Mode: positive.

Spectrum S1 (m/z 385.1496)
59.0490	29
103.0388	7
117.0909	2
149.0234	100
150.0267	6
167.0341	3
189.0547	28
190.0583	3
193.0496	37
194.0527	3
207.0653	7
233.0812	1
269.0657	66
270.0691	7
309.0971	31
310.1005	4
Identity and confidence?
Ion C18H25O9+, likely [M+H]+ of C18H24O9; structure open. Likely class: Benzene and substituted derivatives. Eluted at 10.5 min.
Peak formulas, by exact mass: 59.0490 C3H7O+ | 103.0388 C4H7O3+ | 149.0234 C8H5O3+ | 189.0547 C11H9O3+ | 193.0496 C10H9O4+ | 207.0653 C11H11O4+ | 269.0657 C12H13O7+ | 309.0971 C15H17O7+ (C3H8O2 lost)

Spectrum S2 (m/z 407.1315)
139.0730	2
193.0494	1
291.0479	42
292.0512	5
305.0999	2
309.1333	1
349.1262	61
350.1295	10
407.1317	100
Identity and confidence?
Ion C18H24NaO9+, likely [M+Na]+ of C18H24O9; structure open. Likely class: Benzene and substituted derivatives. Eluted at 10.5 min.
Peak formulas, by exact mass: 291.0479 C12H12NaO7+ | 349.1262 C16H22NaO7+ (C2H2O2 lost) | 407.1317 precursor

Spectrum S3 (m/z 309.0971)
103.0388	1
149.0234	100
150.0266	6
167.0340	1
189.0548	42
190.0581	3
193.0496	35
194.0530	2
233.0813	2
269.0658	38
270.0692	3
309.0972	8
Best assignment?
Composition C15H17O7+; not identified further. Eluted at 10.5 min.
Peak formulas, by exact mass: 149.0234 C8H5O3+ | 189.0548 C11H9O3+ | 193.0496 C10H9O4+ | 269.0658 C12H13O7+ (C3H4 lost) | 309.0972 precursor

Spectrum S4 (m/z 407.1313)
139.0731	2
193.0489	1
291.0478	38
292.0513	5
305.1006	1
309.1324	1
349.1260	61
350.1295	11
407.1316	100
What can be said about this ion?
Ion C18H24NaO9+, likely [M+Na]+ of C18H24O9; structure open. Likely class: Benzene and substituted derivatives. Eluted at 10.5 min.
Peak formulas, by exact mass: 291.0478 C12H12NaO7+ | 349.1260 C16H22NaO7+ (C2H2O2 lost) | 407.1316 precursor

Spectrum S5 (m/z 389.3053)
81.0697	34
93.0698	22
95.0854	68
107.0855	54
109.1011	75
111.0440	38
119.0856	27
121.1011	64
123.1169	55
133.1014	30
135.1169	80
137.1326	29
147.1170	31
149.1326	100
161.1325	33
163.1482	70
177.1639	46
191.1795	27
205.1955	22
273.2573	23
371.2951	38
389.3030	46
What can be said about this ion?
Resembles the [M+H-H2O]+ spectrum of Lithocholic acid (CC(CCC(=O)O)C1CCC2C3CCC4CC(O)CCC4(C)C3CCC12C, m/z 359.2945); the precursor differs by +CH2O. Ion formula C25H41O3+. Treat the relationship as a lead only. Eluted at 10.5 min.
Peak formulas, by exact mass: 81.0697 C6H9+ | 93.0698 C7H9+ | 95.0854 C7H11+ | 107.0855 C8H11+ | 109.1011 C8H13+ | 119.0856 C9H11+ | 121.1011 C9H13+ | 123.1169 C9H15+ | 133.1014 C10H13+ | 135.1169 C10H15+ | 137.1326 C10H17+ | 147.1170 C11H15+ | 149.1326 C11H17+ | 161.1325 C12H17+ | 163.1482 C12H19+ | 177.1639 C13H21+ | 389.3030 precursor

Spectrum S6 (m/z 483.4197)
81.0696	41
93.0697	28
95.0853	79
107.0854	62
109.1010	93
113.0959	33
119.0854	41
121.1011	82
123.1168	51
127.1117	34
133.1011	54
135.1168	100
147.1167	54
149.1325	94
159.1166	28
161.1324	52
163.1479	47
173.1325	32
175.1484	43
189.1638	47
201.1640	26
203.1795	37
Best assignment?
Composition C33H55O2+; not identified further. Eluted at 10.6 min.
Peak formulas, by exact mass: 81.0696 C6H9+ | 93.0697 C7H9+ | 95.0853 C7H11+ | 107.0854 C8H11+ | 109.1010 C8H13+ | 113.0959 C7H13O+ | 119.0854 C9H11+ | 121.1011 C9H13+ | 123.1168 C9H15+ | 127.1117 C8H15O+ | 133.1011 C10H13+ | 135.1168 C10H15+ | 147.1167 C11H15+ | 149.1325 C11H17+ | 159.1166 C12H15+ | 161.1324 C12H17+ | 163.1479 C12H19+ | 173.1325 C13H17+ | 175.1484 C13H19+ | 189.1638 C14H21+ | 201.1640 C15H21+ | 203.1795 C15H23+

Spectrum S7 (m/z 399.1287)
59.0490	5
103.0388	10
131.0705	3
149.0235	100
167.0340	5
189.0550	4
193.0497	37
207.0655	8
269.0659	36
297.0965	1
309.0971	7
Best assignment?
Composition C18H23O10+; not identified further. Eluted at 10.6 min.
Peak formulas, by exact mass: 59.0490 C3H7O+ | 103.0388 C4H7O3+ | 149.0235 C8H5O3+ | 167.0340 C8H7O4+ | 193.0497 C10H9O4+ | 207.0655 C11H11O4+ | 269.0659 C12H13O7+ | 309.0971 C15H17O7+ (C3H6O3 lost)

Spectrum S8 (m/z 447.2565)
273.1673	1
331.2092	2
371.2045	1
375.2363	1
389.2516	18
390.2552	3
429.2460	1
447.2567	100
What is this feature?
Ion C20H40NaO9+, likely [M+Na]+ of C20H40O9; structure open. Likely class: Carboxylic acids and derivatives. Eluted at 10.6 min.
Peak formulas, by exact mass: 273.1673 C12H26NaO5+ | 331.2092 C15H32NaO6+ | 371.2045 C17H32NaO7+ (C3H8O2 lost) | 375.2363 C17H36NaO7+ (C3H4O2 lost) | 389.2516 C18H38NaO7+ (C2H2O2 lost) | 429.2460 C20H38NaO8+ (H2O lost) | 447.2567 precursor
Candidates for C20H40O9 [M+Na]+, with the chance of each: 0.13 CC(O)COC(C)COC(C)COC(C)COC(C)COC(C)COCC(=O)O (in silico) | 0.05 CC(CO)OCC(C)OCC(C)OCC(C)OCC(C)OCC(C)OCC(=O)O (in silico) | 0.03 O=C(O)COCCCOCCCOCCCOCCCOCCCOCCCO (in silico) | 0.79 something else

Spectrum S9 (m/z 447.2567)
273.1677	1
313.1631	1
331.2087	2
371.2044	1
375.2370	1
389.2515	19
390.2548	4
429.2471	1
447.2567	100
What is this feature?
Ion C20H40NaO9+, likely [M+Na]+ of C20H40O9; structure open. Likely class: Carboxylic acids and derivatives. Eluted at 10.6 min.
Peak formulas, by exact mass: 273.1677 C12H26NaO5+ | 331.2087 C15H32NaO6+ | 371.2044 C17H32NaO7+ (C3H8O2 lost) | 389.2515 C18H38NaO7+ (C2H2O2 lost) | 447.2567 precursor
Candidates for C20H40O9 [M+Na]+, with the chance of each: 0.13 CC(O)COC(C)COC(C)COC(C)COC(C)COC(C)COCC(=O)O (in silico) | 0.05 CC(CO)OCC(C)OCC(C)OCC(C)OCC(C)OCC(C)OCC(=O)O (in silico) | 0.03 O=C(O)COCCCOCCCOCCCOCCCOCCCOCCCO (in silico) | 0.79 something else

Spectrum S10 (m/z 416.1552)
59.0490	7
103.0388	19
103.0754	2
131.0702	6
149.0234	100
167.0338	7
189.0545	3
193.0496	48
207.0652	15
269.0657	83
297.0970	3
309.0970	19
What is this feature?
Ion C18H26NO10+, likely [M+NH4]+ of C18H22O10; structure open. Eluted at 10.6 min.
Peak formulas, by exact mass: 59.0490 C3H7O+ | 103.0388 C4H7O3+ | 131.0702 C6H11O3+ | 149.0234 C8H5O3+ | 167.0338 C8H7O4+ | 193.0496 C10H9O4+ | 207.0652 C11H11O4+ | 269.0657 C12H13O7+ | 309.0970 C15H17O7+

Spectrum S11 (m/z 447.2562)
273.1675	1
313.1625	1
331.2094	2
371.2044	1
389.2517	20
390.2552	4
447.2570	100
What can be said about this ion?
Ion C20H40NaO9+, likely [M+Na]+ of C20H40O9; structure open. Likely class: Carboxylic acids and derivatives. Eluted at 10.8 min.
Peak formulas, by exact mass: 273.1675 C12H26NaO5+ | 331.2094 C15H32NaO6+ | 371.2044 C17H32NaO7+ (C3H8O2 lost) | 389.2517 C18H38NaO7+ (C2H2O2 lost) | 447.2570 precursor
Candidates for C20H40O9 [M+Na]+, with the chance of each: 0.13 CC(O)COC(C)COC(C)COC(C)COC(C)COC(C)COCC(=O)O (in silico) | 0.05 CC(CO)OCC(C)OCC(C)OCC(C)OCC(C)OCC(C)OCC(=O)O (in silico) | 0.03 O=C(O)COCCCOCCCOCCCOCCCOCCCOCCCO (in silico) | 0.79 something else

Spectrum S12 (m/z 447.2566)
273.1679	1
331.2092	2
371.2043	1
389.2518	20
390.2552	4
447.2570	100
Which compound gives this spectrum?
Ion C20H40NaO9+, likely [M+Na]+ of C20H40O9; structure open. Eluted at 10.8 min.
Peak formulas, by exact mass: 273.1679 C12H26NaO5+ | 331.2092 C15H32NaO6+ | 371.2043 C17H32NaO7+ (C3H8O2 lost) | 389.2518 C18H38NaO7+ (C2H2O2 lost) | 447.2570 precursor
Candidates for C20H40O9 [M+Na]+, with the chance of each: 0.13 CC(O)COC(C)COC(C)COC(C)COC(C)COC(C)COCC(=O)O (in silico) | 0.05 CC(CO)OCC(C)OCC(C)OCC(C)OCC(C)OCC(C)OCC(=O)O (in silico) | 0.03 O=C(O)COCCCOCCCOCCCOCCCOCCCOCCCO (in silico) | 0.79 something else

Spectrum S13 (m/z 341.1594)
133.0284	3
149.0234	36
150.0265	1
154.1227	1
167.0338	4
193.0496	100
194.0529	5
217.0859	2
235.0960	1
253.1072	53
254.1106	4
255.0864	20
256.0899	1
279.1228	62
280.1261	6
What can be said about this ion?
Ion C17H25O7+, likely [M+H]+ of C17H24O7; structure open. Likely class: Benzene and substituted derivatives. Eluted at 10.8 min.
Peak formulas, by exact mass: 149.0234 C8H5O3+ | 167.0338 C8H7O4+ | 193.0496 C10H9O4+ | 253.1072 C13H17O5+ (C4H8O2 lost) | 255.0864 C12H15O6+ (C5H10O lost) | 279.1228 C15H19O5+ (C2H6O2 lost)

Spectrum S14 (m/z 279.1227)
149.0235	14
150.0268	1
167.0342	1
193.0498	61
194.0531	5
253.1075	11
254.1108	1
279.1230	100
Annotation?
Composition C15H19O5+; not identified further. Eluted at 10.9 min.
Peak formulas, by exact mass: 149.0235 C8H5O3+ | 193.0498 C10H9O4+ (C5H10O lost) | 253.1075 C13H17O5+ (C2H2 lost) | 279.1230 precursor

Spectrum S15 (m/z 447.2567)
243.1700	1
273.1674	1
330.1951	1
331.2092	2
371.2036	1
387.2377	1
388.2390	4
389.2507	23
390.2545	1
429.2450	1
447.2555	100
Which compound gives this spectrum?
Ion C20H40NaO9+, likely [M+Na]+ of C20H40O9; structure open. Likely class: Carboxylic acids and derivatives. Eluted at 10.9 min.
Peak formulas, by exact mass: 331.2092 C15H32NaO6+ | 371.2036 C17H32NaO7+ (C3H8O2 lost) | 389.2507 C18H38NaO7+ (C2H2O2 lost) | 447.2555 precursor
Candidates for C20H40O9 [M+Na]+, with the chance of each: 0.13 CC(O)COC(C)COC(C)COC(C)COC(C)COC(C)COCC(=O)O (in silico) | 0.05 CC(CO)OCC(C)OCC(C)OCC(C)OCC(C)OCC(C)OCC(=O)O (in silico) | 0.03 O=C(O)COCCCOCCCOCCCOCCCOCCCOCCCO (in silico) | 0.79 something else

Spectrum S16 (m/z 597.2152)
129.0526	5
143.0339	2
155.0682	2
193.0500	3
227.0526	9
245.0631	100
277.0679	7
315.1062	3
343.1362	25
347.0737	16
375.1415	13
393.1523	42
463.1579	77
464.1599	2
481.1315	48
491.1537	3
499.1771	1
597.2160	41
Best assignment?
Ion C26H38NaO14+, likely [M+Na]+ of C26H38O14; structure open. Eluted at 11.0 min.
Peak formulas, by exact mass: 129.0526 C4H10NaO3+ | 227.0526 C8H12NaO6+ | 245.0631 C8H14NaO7+ | 277.0679 C12H14NaO6+ | 343.1362 C14H24NaO8+ | 347.0737 C15H16NaO8+ | 375.1415 C18H24NaO7+ | 393.1523 C18H26NaO8+ | 463.1579 C21H28NaO10+ | 481.1315 C20H26NaO12+ | 597.2160 precursor

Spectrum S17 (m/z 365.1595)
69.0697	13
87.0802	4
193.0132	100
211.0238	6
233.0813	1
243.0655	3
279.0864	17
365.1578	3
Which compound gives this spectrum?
Ion formula probably C19H25O7+. Eluted at 11.0 min.
Peak formulas, by exact mass: 69.0697 C5H9+ | 87.0802 C5H11O+ | 193.0132 C9H5O5+ | 211.0238 C9H7O6+ | 279.0864 C14H15O6+ (C5H10O lost) | 365.1578 precursor

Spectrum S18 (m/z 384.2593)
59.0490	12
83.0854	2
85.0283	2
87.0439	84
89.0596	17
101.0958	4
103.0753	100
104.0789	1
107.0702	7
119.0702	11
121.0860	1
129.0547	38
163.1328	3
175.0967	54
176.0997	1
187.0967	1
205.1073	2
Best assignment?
Ion C17H38NO8+, likely [M+NH4]+ of C17H34O8; structure open. Eluted at 11.0 min.
Peak formulas, by exact mass: 59.0490 C3H7O+ | 87.0439 C4H7O2+ | 89.0596 C4H9O2+ | 101.0958 C6H13O+ | 103.0753 C5H11O2+ | 107.0702 C4H11O3+ | 119.0702 C5H11O3+ | 129.0547 C6H9O3+ | 175.0967 C8H15O4+

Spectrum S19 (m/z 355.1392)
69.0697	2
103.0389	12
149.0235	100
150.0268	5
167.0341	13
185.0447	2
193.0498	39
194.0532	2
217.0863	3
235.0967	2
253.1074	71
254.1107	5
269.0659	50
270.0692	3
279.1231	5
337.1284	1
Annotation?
Ion C17H23O8+, likely [M+H]+ of C17H22O8; structure open. Likely class: Benzene and substituted derivatives. Eluted at 11.1 min.
Peak formulas, by exact mass: 103.0389 C4H7O3+ | 149.0235 C8H5O3+ | 167.0341 C8H7O4+ | 193.0498 C10H9O4+ | 253.1074 C13H17O5+ | 269.0659 C12H13O7+ (C5H10O lost) | 279.1231 C15H19O5+ (C2H4O3 lost)

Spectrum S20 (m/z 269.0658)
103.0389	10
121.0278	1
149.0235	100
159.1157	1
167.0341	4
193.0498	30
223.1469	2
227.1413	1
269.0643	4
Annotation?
Composition C12H13O7+; not identified further. Likely class: Benzene and substituted derivatives. Eluted at 11.2 min.
Peak formulas, by exact mass: 103.0389 C4H7O3+ | 149.0235 C8H5O3+ | 193.0498 C10H9O4+ (C2H4O3 lost) | 269.0643 precursor

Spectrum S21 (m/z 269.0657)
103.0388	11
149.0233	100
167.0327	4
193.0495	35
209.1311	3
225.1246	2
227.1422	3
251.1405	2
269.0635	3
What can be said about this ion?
Composition C12H13O7+; not identified further. Likely class: Benzene and substituted derivatives. Eluted at 11.2 min.
Peak formulas, by exact mass: 103.0388 C4H7O3+ | 149.0233 C8H5O3+ | 193.0495 C10H9O4+ (C2H4O3 lost) | 269.0635 precursor

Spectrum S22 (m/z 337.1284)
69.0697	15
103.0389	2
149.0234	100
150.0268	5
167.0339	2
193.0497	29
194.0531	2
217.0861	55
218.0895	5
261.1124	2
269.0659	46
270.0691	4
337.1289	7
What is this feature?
Ion C17H21O7+, likely [M+H]+ of C17H20O7; structure open. Eluted at 11.2 min.
Peak formulas, by exact mass: 69.0697 C5H9+ | 149.0234 C8H5O3+ | 193.0497 C10H9O4+ | 217.0861 C13H13O3+ | 269.0659 C12H13O7+ (C5H8 lost) | 337.1289 precursor

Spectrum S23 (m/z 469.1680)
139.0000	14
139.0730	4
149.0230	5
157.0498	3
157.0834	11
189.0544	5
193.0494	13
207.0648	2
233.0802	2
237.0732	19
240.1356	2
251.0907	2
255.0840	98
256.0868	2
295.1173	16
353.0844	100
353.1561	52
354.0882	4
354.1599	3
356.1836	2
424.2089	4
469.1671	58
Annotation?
Ion C20H30NaO11+, likely [M+Na]+ of C20H30O11; structure open. Likely class: Carboxylic acids and derivatives. Eluted at 11.2 min.
Peak formulas, by exact mass: 139.0000 C4H4NaO4+ | 139.0730 C6H12NaO2+ | 149.0230 C8H5O3+ | 157.0834 C6H14NaO3+ | 189.0544 C11H9O3+ | 193.0494 C10H9O4+ | 237.0732 C10H14NaO5+ | 255.0840 C10H16NaO6+ | 295.1173 C15H19O6+ | 353.0844 C14H18NaO9+ | 353.1561 C16H26NaO7+ | 469.1671 precursor

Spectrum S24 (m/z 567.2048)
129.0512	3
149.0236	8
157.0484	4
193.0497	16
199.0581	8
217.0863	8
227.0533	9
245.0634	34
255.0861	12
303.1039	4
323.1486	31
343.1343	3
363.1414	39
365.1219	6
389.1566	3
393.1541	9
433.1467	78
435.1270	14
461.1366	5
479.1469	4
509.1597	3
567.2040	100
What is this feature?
Ion C25H36NaO13+, likely [M+Na]+ of C25H36O13; structure open. Eluted at 11.4 min.
Peak formulas, by exact mass: 129.0512 C4H10NaO3+ | 149.0236 C8H5O3+ | 193.0497 C10H9O4+ | 199.0581 C7H12NaO5+ | 217.0863 C13H13O3+ | 227.0533 C8H12NaO6+ | 245.0634 C8H14NaO7+ | 255.0861 C12H15O6+ | 323.1486 C17H23O6+ | 363.1414 C17H24NaO7+ | 389.1566 C19H26NaO7+ | 393.1541 C20H25O8+ | 433.1467 C20H26NaO9+ | 435.1270 C19H24NaO10+ | 567.2040 precursor

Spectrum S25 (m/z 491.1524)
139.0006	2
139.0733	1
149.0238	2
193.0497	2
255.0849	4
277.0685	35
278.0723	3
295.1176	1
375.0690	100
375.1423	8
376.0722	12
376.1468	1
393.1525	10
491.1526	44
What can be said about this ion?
Ion C22H28NaO11+, likely [M+Na]+ of C22H28O11; structure open. Eluted at 11.5 min.
Peak formulas, by exact mass: 277.0685 C12H14NaO6+ | 375.0690 C16H16NaO9+ | 375.1423 C18H24NaO7+ | 393.1525 C18H26NaO8+ (C4H2O3 lost) | 491.1526 precursor

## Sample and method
Source given for the study: environmental samples
MS platform: Q Exactive
Preparation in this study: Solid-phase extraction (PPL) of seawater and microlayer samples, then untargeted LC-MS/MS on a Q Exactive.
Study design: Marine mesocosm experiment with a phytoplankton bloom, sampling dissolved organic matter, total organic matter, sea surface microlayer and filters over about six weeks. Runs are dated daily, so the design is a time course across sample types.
This injection: extract: solid-phase extraction (PPL); material: filter; setting: seaspray mesocosm
Dataset: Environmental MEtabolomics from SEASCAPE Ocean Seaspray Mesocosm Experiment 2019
